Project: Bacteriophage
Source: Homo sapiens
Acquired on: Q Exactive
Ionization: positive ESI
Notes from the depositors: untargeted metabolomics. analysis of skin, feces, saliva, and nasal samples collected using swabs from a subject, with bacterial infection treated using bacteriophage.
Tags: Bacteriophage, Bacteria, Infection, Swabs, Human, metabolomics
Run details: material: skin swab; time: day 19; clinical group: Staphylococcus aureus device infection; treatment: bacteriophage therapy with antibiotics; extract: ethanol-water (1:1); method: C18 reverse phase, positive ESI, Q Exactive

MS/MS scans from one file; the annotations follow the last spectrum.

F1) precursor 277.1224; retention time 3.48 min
mz 277.1217 intens 100 (C19H17O2+ (precursor))
mz 262.0988 intens 10 (C18H14O2+•)
mz 259.1691 intens 6
mz 259.1115 intens 19 (C19H15O+ loss of H2O)
mz 249.1268 intens 7 (C18H17O+ loss of CO)
mz 249.0911 intens 20 (C17H13O2+ loss of C2H4)
mz 236.0834 intens 3 (C16H12O2+•)
mz 231.1172 intens 9 (C18H15+ loss of CH2O2)
mz 191.1066 intens 7
mz 163.1113 intens 4
mz 149.0955 intens 3
mz 147.1170 intens 5
mz 135.1165 intens 4
mz 133.1009 intens 4
mz 125.0594 intens 4 (C7H9O2+)
mz 121.1009 intens 7
mz 107.0852 intens 4 (C8H11+)
mz 95.0855 intens 4 (C7H11+)
mz 93.0701 intens 5 (C7H9+)
mz 81.0699 intens 4 (C6H9+)
mz 79.0542 intens 3 (C6H7+)
mz 71.0493 intens 3 (C4H7O+)
F2) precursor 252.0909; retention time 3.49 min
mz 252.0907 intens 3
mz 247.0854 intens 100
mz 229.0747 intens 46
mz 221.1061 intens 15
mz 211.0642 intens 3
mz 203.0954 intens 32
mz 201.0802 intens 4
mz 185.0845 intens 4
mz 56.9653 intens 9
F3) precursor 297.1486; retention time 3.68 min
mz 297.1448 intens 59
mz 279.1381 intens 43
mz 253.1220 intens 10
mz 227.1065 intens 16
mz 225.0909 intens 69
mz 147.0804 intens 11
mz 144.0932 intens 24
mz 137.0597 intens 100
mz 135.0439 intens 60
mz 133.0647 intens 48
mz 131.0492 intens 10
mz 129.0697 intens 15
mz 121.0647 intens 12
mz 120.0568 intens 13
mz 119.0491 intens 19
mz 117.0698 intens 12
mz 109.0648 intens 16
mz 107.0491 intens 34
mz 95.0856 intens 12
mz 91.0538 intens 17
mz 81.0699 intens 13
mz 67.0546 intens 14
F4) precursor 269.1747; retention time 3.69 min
mz 269.1744 intens 76 (C15H25O4+ (precursor))
mz 195.1377 intens 21 (C12H19O2+ loss of C3H6O2)
mz 177.1276 intens 19 (C12H17O+ loss of C3H8O3)
mz 159.1166 intens 37 (C12H15+)
mz 149.1324 intens 59 (C11H17+)
mz 149.0962 intens 41 (C10H13O+)
mz 135.1167 intens 24 (C10H15+)
mz 133.1006 intens 22 (C10H13+)
mz 131.0854 intens 31 (C10H11+)
mz 121.1012 intens 33 (C9H13+)
mz 107.0856 intens 58 (C8H11+)
mz 99.0803 intens 30 (C6H11O+)
mz 97.0648 intens 25 (C6H9O+)
mz 95.0854 intens 37 (C7H11+)
mz 93.0699 intens 72 (C7H9+)
mz 91.0541 intens 20 (C7H7+)
mz 83.0856 intens 21 (C6H11+)
mz 81.0700 intens 100 (C6H9+)
mz 79.0543 intens 38 (C6H7+)
mz 69.0703 intens 30 (C5H9+)
mz 67.0546 intens 54 (C5H7+)
mz 57.0339 intens 25 (C3H5O+)
F5) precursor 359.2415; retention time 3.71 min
mz 359.2429 intens 36 (C19H35O6+ (precursor))
mz 237.1592 intens 6
mz 217.1438 intens 10
mz 199.1324 intens 9 (C11H19O3+)
mz 149.0969 intens 6 (C10H13O+)
mz 143.1067 intens 20 (C8H15O2+)
mz 125.0960 intens 92 (C8H13O+)
mz 109.1010 intens 7
mz 107.0855 intens 43 (C8H11+)
mz 105.0697 intens 5 (C8H9+)
mz 97.1012 intens 100 (C7H13+)
mz 95.0855 intens 8 (C7H11+)
mz 93.0702 intens 6 (C7H9+)
mz 85.0648 intens 6 (C5H9O+)
mz 83.0857 intens 38 (C6H11+)
mz 83.0493 intens 6 (C5H7O+)
mz 81.0700 intens 25 (C6H9+)
mz 79.0544 intens 40 (C6H7+)
mz 69.0702 intens 15 (C5H9+)
mz 69.0338 intens 6 (C4H5O+)
mz 67.0546 intens 16 (C5H7+)
mz 55.0547 intens 52 (C4H7+)
F6) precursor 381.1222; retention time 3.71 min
mz 381.1214 intens 100 (C16H21N4O5S+ (precursor))
mz 335.1477 intens 11 (C16H21N3O5+•)
mz 323.0807 intens 22 (C13H15N4O4S+ loss of C3H6O)
mz 277.1809 intens 10
mz 257.1035 intens 16 (C13H13N4O2+)
mz 226.0535 intens 45 (C10H12NO3S+)
mz 218.0233 intens 9
mz 178.0861 intens 88 (C10H12NO2+)
mz 175.1127 intens 10
mz 163.0994 intens 13 (C10H13NO+•)
mz 162.0913 intens 40 (C10H12NO+)
mz 156.0769 intens 74 (C6H10N3O2+)
mz 155.1068 intens 12 (C9H15O2+)
mz 133.1007 intens 9 (C10H13+)
mz 133.0644 intens 9 (C9H9O+)
mz 127.1118 intens 17 (C8H15O+)
mz 123.0415 intens 51
mz 120.0808 intens 12 (C8H10N+)
mz 108.0443 intens 13 (C6H6NO+)
mz 106.0650 intens 12 (C7H8N+)
mz 96.0446 intens 10 (C5H6NO+)
mz 71.0494 intens 20 (C4H7O+)
F7) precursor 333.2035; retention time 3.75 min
mz 333.2041 intens 100 (C18H30NaO4+ (precursor))
mz 315.1957 intens 7
mz 235.0940 intens 7 (C11H16NaO4+ loss of C7H14)
mz 189.1275 intens 12 (C13H17O+)
mz 183.1011 intens 4 (C10H15O3+)
mz 171.1159 intens 4 (C13H15+)
mz 163.0756 intens 4 (C10H11O2+)
mz 137.0955 intens 5 (C9H13O+)
mz 137.0598 intens 4 (C8H9O2+)
mz 135.0809 intens 5 (C9H11O+)
mz 125.0600 intens 4 (C7H9O2+)
mz 123.0804 intens 6 (C8H11O+)
mz 121.0648 intens 4 (C8H9O+)
mz 111.0803 intens 6 (C7H11O+)
mz 109.1007 intens 4 (C8H13+)
mz 107.0856 intens 5 (C8H11+)
mz 105.0698 intens 4 (C8H9+)
mz 105.0331 intens 5 (C7H5O+)
mz 99.0439 intens 4 (C5H7O2+)
mz 95.0854 intens 4 (C7H11+)
mz 93.0698 intens 4 (C7H9+)
mz 81.0700 intens 4 (C6H9+)
F8) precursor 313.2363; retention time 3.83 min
mz 295.2269 intens 44 (C18H31O3+ loss of H2O)
mz 277.2164 intens 100 (C18H29O2+ loss of 2 H2O)
mz 149.1326 intens 24 (C11H17+)
mz 149.0598 intens 38 (C9H9O2+)
mz 147.1165 intens 21 (C11H15+)
mz 139.1122 intens 33 (C9H15O+)
mz 135.1165 intens 36 (C10H15+)
mz 133.1012 intens 27 (C10H13+)
mz 125.0961 intens 49 (C8H13O+)
mz 121.1011 intens 38 (C9H13+)
mz 109.1012 intens 62 (C8H13+)
mz 107.0855 intens 54 (C8H11+)
mz 97.1010 intens 54 (C7H13+)
mz 97.0647 intens 23 (C6H9O+)
mz 95.0856 intens 61 (C7H11+)
mz 93.0698 intens 46 (C7H9+)
mz 83.0857 intens 30 (C6H11+)
mz 81.0701 intens 72 (C6H9+)
mz 79.0545 intens 25 (C6H7+)
mz 69.0702 intens 49 (C5H9+)
mz 67.0546 intens 54 (C5H7+)
mz 55.0548 intens 21 (C4H7+)
F9) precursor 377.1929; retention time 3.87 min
mz 377.1918 intens 100 (C19H30NaO6+ (precursor))
mz 359.2586 intens 3
mz 189.1270 intens 3 (C13H17O+)
mz 163.1113 intens 5 (C11H15O+)
mz 161.0954 intens 4 (C11H13O+)
mz 155.1062 intens 6 (C9H15O2+)
mz 149.0958 intens 4 (C10H13O+)
mz 147.1167 intens 4 (C11H15+)
mz 133.1007 intens 4 (C10H13+)
mz 127.1117 intens 11 (C8H15O+)
mz 125.0957 intens 9 (C8H13O+)
mz 123.0802 intens 5 (C8H11O+)
mz 121.1004 intens 4 (C9H13+)
mz 119.0852 intens 4 (C9H11+)
mz 109.1011 intens 3 (C8H13+)
mz 109.0646 intens 4 (C7H9O+)
mz 107.0851 intens 6 (C8H11+)
mz 99.0802 intens 4 (C6H11O+)
mz 99.0439 intens 7 (C5H7O2+)
mz 95.0854 intens 4 (C7H11+)
mz 93.0698 intens 3 (C7H9+)
mz 71.0493 intens 6 (C4H7O+)
F10) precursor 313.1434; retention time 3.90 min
mz 313.1416 intens 18 (C19H21O4+ (precursor))
mz 295.1642 intens 7
mz 295.1328 intens 100 (C19H19O3+ loss of H2O)
mz 277.2162 intens 14
mz 253.1228 intens 8 (C17H17O2+ loss of C2H4O2)
mz 241.0862 intens 8 (C15H13O3+ loss of C4H8O)
mz 225.0555 intens 7 (C14H9O3+ loss of C5H12O)
mz 199.0761 intens 6 (C13H11O2+)
mz 125.0962 intens 7 (C8H13O+)
mz 123.0803 intens 7 (C8H11O+)
mz 121.1009 intens 7 (C9H13+)
mz 119.0856 intens 7 (C9H11+)
mz 109.1012 intens 9 (C8H13+)
mz 107.0855 intens 8 (C8H11+)
mz 99.0801 intens 5 (C6H11O+)
mz 97.0648 intens 6 (C6H9O+)
mz 95.0857 intens 9 (C7H11+)
mz 93.0698 intens 6 (C7H9+)
mz 81.0700 intens 10 (C6H9+)
mz 79.0546 intens 6 (C6H7+)
mz 69.0701 intens 5 (C5H9+)
mz 67.0547 intens 9 (C5H7+)
F11) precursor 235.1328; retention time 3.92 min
mz 235.1325 intens 86 (C14H19O3+ (precursor))
mz 175.1479 intens 15
mz 175.1118 intens 100 (C12H15O+ loss of C2H4O2)
mz 157.1012 intens 26 (C12H13+ loss of C2H6O3)
mz 147.1168 intens 23 (C11H15+ loss of C3H4O3)
mz 147.0805 intens 21 (C10H11O+ loss of C4H8O2)
mz 142.0775 intens 45 (C11H10+•)
mz 133.1011 intens 87 (C10H13+)
mz 131.0853 intens 55 (C10H11+)
mz 129.0697 intens 32 (C10H9+)
mz 121.0647 intens 15 (C8H9O+)
mz 119.0851 intens 25 (C9H11+)
mz 117.0699 intens 39 (C9H9+)
mz 109.0648 intens 16 (C7H9O+)
mz 107.0853 intens 18 (C8H11+)
mz 105.0699 intens 57 (C8H9+)
mz 95.0855 intens 17 (C7H11+)
mz 93.0699 intens 20 (C7H9+)
mz 91.0542 intens 36 (C7H7+)
mz 81.0700 intens 22 (C6H9+)
mz 67.0546 intens 15 (C5H7+)
mz 55.0547 intens 18 (C4H7+)
F12) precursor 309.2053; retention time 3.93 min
mz 309.2041 intens 100 (C18H29O4+ (precursor))
mz 291.1945 intens 47 (C18H27O3+ loss of H2O)
mz 273.1854 intens 24 (C18H25O2+ loss of 2 H2O)
mz 245.0699 intens 14
mz 193.1219 intens 14 (C12H17O2+)
mz 161.0956 intens 12 (C11H13O+)
mz 151.1120 intens 10 (C10H15O+)
mz 149.0599 intens 34 (C9H9O2+)
mz 145.1015 intens 10 (C11H13+)
mz 137.0958 intens 15 (C9H13O+)
mz 125.0957 intens 14 (C8H13O+)
mz 123.0803 intens 11 (C8H11O+)
mz 121.1011 intens 13 (C9H13+)
mz 107.0855 intens 16 (C8H11+)
mz 99.0805 intens 15 (C6H11O+)
mz 99.0441 intens 16 (C5H7O2+)
mz 97.1010 intens 13 (C7H13+)
mz 95.0855 intens 14 (C7H11+)
mz 93.0699 intens 11 (C7H9+)
mz 81.0701 intens 20 (C6H9+)
mz 79.0542 intens 13 (C6H7+)
mz 71.0494 intens 10 (C4H7O+)
F13) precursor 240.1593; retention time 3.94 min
mz 240.1593 intens 42 (C13H22NO3+ (precursor))
mz 222.1489 intens 100 (C13H20NO2+ loss of H2O)
mz 194.1537 intens 29 (C12H20NO+ loss of CH2O2)
mz 166.1222 intens 4
mz 166.0863 intens 12 (C9H12NO2+ loss of C4H10O)
mz 154.1226 intens 58 (C9H16NO+ loss of C4H6O2)
mz 137.0961 intens 5 (C9H13O+)
mz 119.0853 intens 2
mz 109.1012 intens 4
mz 98.0601 intens 3
mz 95.0855 intens 2
mz 87.0441 intens 13 (C4H7O2+)
mz 86.0602 intens 15 (C4H8NO+)
mz 84.0446 intens 7 (C4H6NO+)
mz 69.0338 intens 3
F14) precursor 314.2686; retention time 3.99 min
mz 314.2697 intens 71 (C18H36NO3+ (precursor))
mz 296.2583 intens 26 (C18H34NO2+ loss of H2O)
mz 278.2475 intens 14 (C18H32NO+ loss of 2 H2O)
mz 253.0865 intens 6
mz 209.0594 intens 11
mz 172.1335 intens 7 (C9H18NO2+)
mz 142.1591 intens 24 (C9H20N+)
mz 128.1436 intens 5 (C8H18N+)
mz 123.1169 intens 4 (C9H15+)
mz 109.1012 intens 7 (C8H13+)
mz 105.0699 intens 6 (C8H9+)
mz 95.0854 intens 10 (C7H11+)
mz 93.0700 intens 8 (C7H9+)
mz 85.0285 intens 8 (C4H5O2+)
mz 83.0857 intens 5 (C6H11+)
mz 81.0701 intens 11 (C6H9+)
mz 79.0545 intens 5 (C6H7+)
mz 72.0448 intens 15 (C3H6NO+)
mz 69.0703 intens 5 (C5H9+)
mz 67.0546 intens 9 (C5H7+)
mz 60.0448 intens 100 (C2H6NO+)
mz 57.0704 intens 5 (C4H9+)
F15) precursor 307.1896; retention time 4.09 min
mz 307.1889 intens 100 (C18H27O4+ (precursor))
mz 289.1796 intens 21 (C18H25O3+ loss of H2O)
mz 271.1690 intens 9 (C18H23O2+ loss of 2 H2O)
mz 261.1856 intens 6 (C17H25O2+ loss of CH2O2)
mz 193.1229 intens 17 (C12H17O2+)
mz 191.1063 intens 6 (C12H15O2+)
mz 163.1119 intens 8 (C11H15O+)
mz 153.0913 intens 8 (C9H13O2+)
mz 149.0961 intens 6 (C10H13O+)
mz 137.0961 intens 7 (C9H13O+)
mz 133.1014 intens 7 (C10H13+)
mz 123.0808 intens 6 (C8H11O+)
mz 109.0649 intens 7 (C7H9O+)
mz 107.0856 intens 7 (C8H11+)
mz 105.0698 intens 6 (C8H9+)
mz 99.0804 intens 11 (C6H11O+)
mz 99.0439 intens 6 (C5H7O2+)
mz 95.0856 intens 14 (C7H11+)
mz 93.0700 intens 8 (C7H9+)
mz 81.0703 intens 8 (C6H9+)
mz 71.0859 intens 12 (C5H11+)
mz 67.0545 intens 7 (C5H7+)
F16) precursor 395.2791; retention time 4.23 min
mz 377.2669 intens 12
mz 359.2585 intens 11 (C23H35O3+ loss of 2 H2O)
mz 354.1021 intens 16
mz 249.1463 intens 13
mz 173.1320 intens 10 (C13H17+)
mz 165.1269 intens 10 (C11H17O+)
mz 155.1066 intens 12 (C9H15O2+)
mz 149.0962 intens 10 (C10H13O+)
mz 149.0596 intens 17 (C9H9O2+)
mz 133.1011 intens 11 (C10H13+)
mz 127.1118 intens 18 (C8H15O+)
mz 125.0961 intens 100 (C8H13O+)
mz 109.1011 intens 9 (C8H13+)
mz 109.0648 intens 9 (C7H9O+)
mz 107.0858 intens 11 (C8H11+)
mz 99.0434 intens 10 (C5H7O2+)
mz 95.0857 intens 13 (C7H11+)
mz 93.0695 intens 11 (C7H9+)
mz 85.0648 intens 9 (C5H9O+)
mz 81.0698 intens 11 (C6H9+)
mz 71.0495 intens 9 (C4H7O+)
mz 69.0338 intens 16 (C4H5O+)
F17) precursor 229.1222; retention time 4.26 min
mz 229.1223 intens 100 (C15H17O2+ (precursor))
mz 211.1116 intens 34 (C15H15O+ loss of H2O)
mz 201.1275 intens 8 (C14H17O+ loss of CO)
mz 187.0753 intens 12 (C12H11O2+ loss of C3H6)
mz 185.1323 intens 10 (C14H17+ loss of CO2)
mz 183.1168 intens 60 (C14H15+ loss of CH2O2)
mz 173.1325 intens 21 (C13H17+ loss of C2O2)
mz 173.0965 intens 7 (C12H13O+ loss of C3H4O)
mz 170.1089 intens 15 (C13H14+•)
mz 168.0930 intens 9 (C13H12+•)
mz 159.1167 intens 7 (C12H15+ loss of C3H2O2)
mz 157.1012 intens 77 (C12H13+ loss of C3H4O2)
mz 155.0853 intens 6 (C12H11+ loss of C3H6O2)
mz 145.1013 intens 7 (C11H13+ loss of C4H4O2)
mz 143.0855 intens 8 (C11H11+ loss of C4H6O2)
mz 142.0778 intens 10 (C11H10+•)
mz 131.0854 intens 10 (C10H11+ loss of C5H6O2)
mz 123.0440 intens 53 (C7H7O2+)
mz 119.0855 intens 9 (C9H11+)
mz 105.0700 intens 8 (C8H9+)
mz 95.0491 intens 6 (C6H7O+)
mz 67.0545 intens 8 (C5H7+)
F18) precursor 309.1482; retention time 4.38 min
mz 309.1485 intens 100 (C20H21O3+ (precursor))
mz 291.1953 intens 29
mz 277.1222 intens 25 (C19H17O2+ loss of CH4O)
mz 273.1845 intens 15
mz 267.1014 intens 26 (C17H15O3+ loss of C3H6)
mz 255.1019 intens 19 (C16H15O3+ loss of C4H6)
mz 249.1270 intens 14 (C18H17O+ loss of C2H4O2)
mz 235.0754 intens 55 (C16H11O2+ loss of C4H10O)
mz 229.0861 intens 25 (C14H13O3+ loss of C6H8)
mz 185.0959 intens 28 (C13H13O+)
mz 163.0753 intens 22 (C10H11O2+)
mz 163.0390 intens 18 (C9H7O3+)
mz 162.0675 intens 79 (C10H10O2+•)
mz 161.0597 intens 41 (C10H9O2+)
mz 157.0648 intens 15 (C11H9O+)
mz 147.0803 intens 27 (C10H11O+)
mz 147.0439 intens 23 (C9H7O2+)
mz 137.0597 intens 75 (C8H9O2+)
mz 133.0647 intens 61 (C9H9O+)
mz 131.0493 intens 16 (C9H7O+)
mz 107.0491 intens 58 (C7H7O+)
mz 105.0699 intens 20 (C8H9+)
F19) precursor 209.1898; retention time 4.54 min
mz 209.1899 intens 100 (C14H25O+ (precursor))
mz 191.1793 intens 6 (C14H23+ loss of H2O)
mz 167.1431 intens 8 (C11H19O+ loss of C3H6)
mz 153.1273 intens 20 (C10H17O+ loss of C4H8)
mz 135.1167 intens 21 (C10H15+ loss of C4H10O)
mz 125.0960 intens 19 (C8H13O+ loss of C6H12)
mz 121.1012 intens 8 (C9H13+ loss of C5H12O)
mz 111.0804 intens 5 (C7H11O+ loss of C7H14)
mz 109.1011 intens 11 (C8H13+)
mz 107.0855 intens 12 (C8H11+)
mz 97.1012 intens 3 (C7H13+)
mz 97.0647 intens 4 (C6H9O+)
mz 95.0855 intens 19 (C7H11+)
mz 93.0699 intens 4 (C7H9+)
mz 85.1013 intens 19 (C6H13+)
mz 85.0649 intens 3 (C5H9O+)
mz 83.0856 intens 14 (C6H11+)
mz 83.0493 intens 4 (C5H7O+)
mz 81.0701 intens 3 (C6H9+)
mz 69.0702 intens 5 (C5H9+)
mz 59.0496 intens 3 (C3H7O+)
mz 57.0704 intens 10 (C4H9+)
F20) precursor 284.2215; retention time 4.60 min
mz 284.2220 intens 100 (C16H30NO3+ (precursor))
mz 266.2439 intens 3
mz 266.2115 intens 30 (C16H28NO2+ loss of H2O)
mz 256.2271 intens 73 (C15H30NO2+ loss of CO)
mz 238.2166 intens 21 (C15H28NO+ loss of CH2O2)
mz 198.1193 intens 2
mz 168.1386 intens 2
mz 130.1223 intens 2
mz 114.1276 intens 3
mz 112.1121 intens 3 (C7H14N+)
mz 109.1009 intens 2
mz 100.1121 intens 3
mz 97.1011 intens 2
mz 95.0854 intens 3 (C7H11+)
mz 93.0696 intens 2
mz 86.0285 intens 2
mz 83.0856 intens 3 (C6H11+)
mz 70.0653 intens 2
mz 69.0701 intens 2
mz 67.0544 intens 2
mz 55.0547 intens 2

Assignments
F1 (277.1224): The ion is C19H17O2+.
F2 (252.0909): Unknown.
F3 (297.1486): No confident match or formula.
F4 (269.1747): The ion is C15H25O4+.
F5 (359.2415): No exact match. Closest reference: Bonactin, CCC(O)CC1CCC(C(C)C(=O)OC(C)CC2CCC(C(C)C(=O)O)O2)O1 ([M+H]+ 401.2534), shifted by -42.0106 (-C2H2O). That gives C19H34O6 ([M+H]+). The scaffold is a hypothesis.
F6 (381.1222): Ion C16H21N4O5S+, likely [M+H]+ of C16H20N4O5S; structure open.
Chance of each structure for C16H20N4O5S [M+H]+: CCCC(=O)Nc1ccc(S(=O)(=O)Nc2cc(OC)nc(OC)n2)cc1, p=0.07; COc1cc(NS(=O)(=O)c2ccc(NCCC(C)=O)cc2)nc(OC)n1 (in silico), p=0.03; none of these, p=0.90
F7 (333.2035): The ion is C18H30NaO4+. Another ion of the same compound would help confirm this.
F8 (313.2363): The ion is C18H33O4+.
F9 (377.1929): The ion is C19H30NaO6+. Another ion of the same compound would help confirm this.
F10 (313.1434): The ion is C19H21O4+.
F11 (235.1328): Level 3: related to the [M+H]+ ion of Eremofortin B, CC(C)=C1CC2(C)C(=CC1=O)C1OC1C(O)C2C, with -CH2 (-14.0157 Da). That gives C14H18O3 ([M+H]+). The formula is firmer than the structure.
F12 (309.2053): The ion is C18H29O4+.
F13 (240.1593): Ion C13H22NO3+, likely [M+H]+ of C13H21NO3; structure open.
F14 (314.2686): The ion is C18H36NO3+.
F15 (307.1896): The ion is C18H27O4+.
F16 (395.2791): Precursor ion composition C23H39O5+; no structure assigned.
F17 (229.1222): The ion is C15H17O2+.
F18 (309.1482): The ion is C20H21O3+.
F19 (209.1898): The ion is C14H25O+.
Chance of each structure for C14H26O2 [M+H-H2O]+: 2,4,7,9-Tetramethyl-5-decyne-4,7-diol, CC(C)CC(C)(O)C#CC(C)(O)CC(C)C, p=0.30; none of these, p=0.70
F20 (284.2215): The ion is C16H30NO3+.
